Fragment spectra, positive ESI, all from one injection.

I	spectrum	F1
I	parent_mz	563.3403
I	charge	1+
70.0650 (24) <C4H8N+>
74.0963 (23) <C4H12N+>
100.1119 (107) <C6H14N+>
184.1327 (43) <C10H18NO2+>
191.1063 (88) <C12H15O2+>
208.0027 (19)
212.1277 (67) <C11H18NO3+>
234.1097 (20) <C11H17NNaO3+>
251.1362 (85) <C11H20N2NaO3+>
252.1198 (61) <C11H19NNaO4+>
318.0391 (22)
319.1982 (55)
320.0543 (58)
336.0492 (30)
351.1880 (78)
360.2242 (28) <C18H31N3NaO3+>
364.0444 (30)
365.2036 (181)
376.2199 (79) <C18H31N3NaO4+>
416.2876 (22) <C22H39N3NaO3+>
430.3027 (66) <C23H41N3NaO3+>
449.2734 (27) <C21H38N4NaO5+>
460.2772 (161) <C23H39N3NaO5+>
461.2780 (19)
474.2928 (246) <C24H41N3NaO5+ loss of C3H7NO2>
475.2967 (31)
478.2870 (57) <C23H41N3NaO6+ loss of C4H7NO>
563.3403 (999) <precursor>
ID: Likely formula C27H48N4O7 ([M+Na]+, ion C27H48N4NaO7+). It comes off at 4.7 min.

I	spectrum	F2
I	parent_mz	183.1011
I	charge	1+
55.0544 (31) <C4H7+>
67.0543 (33) <C5H7+>
70.0651 (77)
72.0807 (38)
83.0490 (33) <C5H7O+>
93.0697 (33) <C7H9+ loss of C3H6O3>
95.0489 (35) <C6H7O+ loss of C4H8O2>
95.0854 (35) <C7H11+ loss of C3H4O3>
97.0646 (29)
100.0755 (28)
109.1010 (33) <C8H13+ loss of C2H2O3>
111.0439 (86) <C6H7O2+ loss of C4H8O>
113.9634 (71)
119.0854 (44) <C9H11+ loss of CH2O2 + H2O>
123.0438 (149) <C7H7O2+ loss of C3H8O>
123.0801 (47) <C8H11O+ loss of C2H4O2>
125.0595 (166) <C7H9O2+ loss of C3H6O>
131.9741 (31)
137.0959 (39) <C9H13O+ loss of CH2O2>
139.0752 (203) <C8H11O2+ loss of C2H4O>
141.0544 (778) <C7H9O3+ loss of C3H6>
142.0581 (29)
147.0801 (28)
157.0856 (27)
165.0907 (196) <C10H13O2+ loss of H2O>
166.0849 (49)
167.0700 (119) <C9H11O3+ loss of CH4>
183.1013 (999) <precursor>
ID: Ion formula C10H15O3+; adduct and structure open. It comes off at 4.8 min.

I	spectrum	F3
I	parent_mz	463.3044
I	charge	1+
55.0181 (77) <C3H3O+>
57.0701 (79) <C4H9+>
67.0542 (267) <C5H7+>
85.0646 (999) <C5H9O+>
95.0490 (269) <C6H7O+>
95.0853 (171) <C7H11+>
113.0595 (951) <C6H9O2+>
121.1010 (83)
123.0802 (89) <C8H11O+>
131.0701 (84) <C6H11O3+>
145.1009 (114) <C11H13+>
173.0958 (74) <C12H13O+>
240.9663 (220)
267.1739 (214)
279.2101 (116)
283.1686 (113)
285.1843 (639) <C19H25O2+>
297.2204 (231) <C21H29O+>
315.2327 (72)
369.2410 (100) <C24H33O3+ loss of C3H10O3>
387.2520 (299) <C24H35O4+ loss of C3H8O2>
391.2623 (92) <C27H35O2+ loss of H8O4>
409.2726 (223) <C27H37O3+ loss of 3 H2O>
427.2831 (329) <C27H39O4+ loss of 2 H2O>
444.2812 (97)
445.2938 (930) <C27H41O5+ loss of H2O>
446.2971 (132)
463.3048 (358) <precursor>
ID: Ion formula C27H43O6+; adduct and structure open. It comes off at 4.8 min.

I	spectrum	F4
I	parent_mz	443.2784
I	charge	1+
67.0542 (152) <C5H7+>
81.0698 (113) <C6H9+>
85.0646 (515) <C5H9O+>
93.0697 (147) <C7H9+>
95.0490 (168) <C6H7O+>
95.0853 (163) <C7H11+>
107.0853 (164) <C8H11+>
109.1010 (101) <C8H13+>
113.0595 (415) <C6H9O2+>
121.1010 (107)
123.0802 (148) <C8H11O+>
133.1010 (233) <C10H13+>
159.1165 (118) <C12H15+>
173.0958 (145) <C12H13O+>
245.1532 (117) <C16H21O2+>
265.1582 (346) <C19H21O+>
267.1737 (133) <C19H23O+>
283.1688 (473) <C19H23O2+>
285.1844 (115) <C19H25O2+>
295.2045 (199) <C21H27O+>
365.2469 (120) <C25H33O2+ loss of C2H6O3>
367.2257 (147) <C24H31O3+ loss of C3H8O2>
383.2570 (103) <C25H35O3+ loss of C2H4O2>
389.2459 (113) <C27H33O2+ loss of 3 H2O>
407.2567 (464) <C27H35O3+ loss of 2 H2O>
425.2668 (510) <C27H37O4+ loss of H2O>
426.2700 (102)
443.2776 (999) <precursor>
ID: Ion formula C27H39O5+; adduct and structure open. It comes off at 4.8 min.

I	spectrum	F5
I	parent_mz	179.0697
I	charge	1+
55.0181 (30) <C3H3O+>
56.9650 (64)
57.0337 (68) <C3H5O+>
79.0541 (52) <C6H7+>
81.0697 (39) <C6H9+ loss of C4H2O3>
91.0540 (54) <C7H7+ loss of C3H4O3>
95.0489 (402) <C6H7O+ loss of C4H4O2>
105.0697 (269) <C8H9+ loss of C2H2O3>
107.0489 (113) <C7H7O+ loss of C3H4O2>
109.0646 (53) <C7H9O+ loss of C3H2O2>
111.0439 (44) <C6H7O2+ loss of C4H4O>
117.0697 (30) <C9H9+ loss of CH2O3>
119.0489 (136) <C8H7O+ loss of C2H4O2>
120.0443 (121)
121.0282 (39) <C7H5O2+ loss of C3H6O>
123.0074 (30)
123.0438 (38) <C7H7O2+ loss of C3H4O>
124.0392 (31)
133.0645 (347) <C9H9O+ loss of CH2O2>
135.0438 (248) <C8H7O2+ loss of C2H4O>
137.0594 (121) <C8H9O2+ loss of C2H2O>
138.0544 (38)
138.0910 (37)
151.0750 (98) <C9H11O2+ loss of CO>
157.0567 (29)
161.0594 (559) <C10H9O2+ loss of H2O>
162.0643 (35)
179.0700 (999) <precursor>
ID: Likely formula C10H10O3 ([M+H]+, ion C10H11O3+). It comes off at 4.8 min.

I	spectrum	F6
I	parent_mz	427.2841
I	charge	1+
67.0542 (120) <C5H7+>
81.0697 (79) <C6H9+>
85.0647 (439) <C5H9O+>
93.0696 (77) <C7H9+>
95.0490 (94) <C6H7O+>
95.0854 (150) <C7H11+>
107.0854 (76) <C8H11+>
109.0647 (80) <C7H9O+>
113.0595 (262) <C6H9O2+>
119.0853 (82) <C9H11+>
121.0646 (143) <C8H9O+>
123.0802 (117) <C8H11O+>
137.0958 (75) <C9H13O+>
143.0852 (114) <C11H11+>
145.1010 (100) <C11H13+>
159.1166 (82) <C12H15+>
179.1062 (109) <C11H15O2+>
229.1582 (214) <C16H21O+>
249.1632 (160) <C19H21+>
267.1739 (450) <C19H23O+>
285.1842 (367) <C19H25O2+>
297.2206 (122) <C21H29O+>
311.2002 (97) <C21H27O2+>
313.2155 (228) <C21H29O2+>
391.2619 (199) <C27H35O2+ loss of 2 H2O>
409.2726 (999) <C27H37O3+ loss of H2O>
410.2762 (180)
427.2823 (867) <precursor>
ID: Ion formula C27H39O4+; adduct and structure open. Likely class: Steroids and steroid derivatives. It comes off at 4.9 min.

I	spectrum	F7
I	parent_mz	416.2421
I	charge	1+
58.0653 (242) <C3H8N+>
81.0698 (341) <C6H9+>
84.0443 (329) <C4H6NO+>
93.0698 (227) <C7H9+>
95.0854 (305) <C7H11+>
102.0548 (307) <C4H8NO2+>
105.0698 (289) <C8H9+>
107.0854 (228) <C8H11+>
119.0854 (271) <C9H11+>
152.0340 (461) <C7H6NO3+>
159.1165 (300) <C12H15+>
161.1322 (212) <C12H17+>
166.0860 (279) <C9H12NO2+>
170.0445 (380) <C7H8NO4+>
173.1322 (499) <C13H17+>
188.0551 (999) <C7H10NO5+>
201.1635 (301) <C15H21+>
210.1122 (584) <C11H16NO3+>
213.1634 (214) <C16H21+>
227.1790 (260) <C17H23+>
229.1948 (434) <C17H25+>
336.1950 (216) <C22H26NO2+ loss of C2H8O3>
370.2372 (535) <C23H32NO3+ loss of CH2O2>
380.2209 (345) <C24H30NO3+ loss of 2 H2O>
381.2419 (212)
398.2309 (469) <C24H32NO4+ loss of H2O>
399.2520 (312)
416.2426 (454) <precursor>
ID: Likely formula C24H33NO5 ([M+H]+, ion C24H34NO5+). It comes off at 4.9 min.

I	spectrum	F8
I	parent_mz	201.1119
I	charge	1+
57.0701 (56) <C4H9+>
67.0542 (69) <C5H7+>
79.0541 (185) <C6H7+>
81.0698 (101) <C6H9+>
91.0541 (59) <C7H7+>
93.0698 (234) <C7H9+>
95.0854 (103) <C7H11+>
97.0648 (54) <C6H9O+>
109.1010 (164) <C8H13+ loss of C2H4O4>
119.0854 (243) <C9H11+ loss of CH6O4>
121.0646 (61) <C8H9O+ loss of C2H8O3>
121.1010 (166)
123.0439 (75) <C7H7O2+ loss of C3H10O2>
123.0802 (107) <C8H11O+ loss of C2H6O3>
137.0959 (253) <C9H13O+ loss of CH2O2 + H2O>
145.1009 (97)
147.0802 (232) <C10H11O+ loss of 3 H2O>
154.0941 (75)
155.0963 (97)
157.0591 (55)
158.0525 (89)
159.1167 (88)
165.0908 (999) <C10H13O2+ loss of 2 H2O>
166.0942 (65)
173.1321 (48)
182.0892 (47)
183.1019 (596) <C10H15O3+ loss of H2O>
201.1120 (411) <precursor>
ID: Ion formula C10H17O4+; adduct and structure open. It comes off at 4.9 min.

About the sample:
Organism or sample type: Alternaria
Instrument: Q Exactive
Study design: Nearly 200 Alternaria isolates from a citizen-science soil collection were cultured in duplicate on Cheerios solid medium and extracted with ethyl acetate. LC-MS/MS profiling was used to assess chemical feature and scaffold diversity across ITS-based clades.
This injection: extract: ethyl acetate; method: C18 reverse phase, positive ESI, Q Exactive; material: fungal culture extract; time: 3 weeks
Title: Chemical and Genetic Fungal Diversity
Tags: LCMS, ALTERNARIA
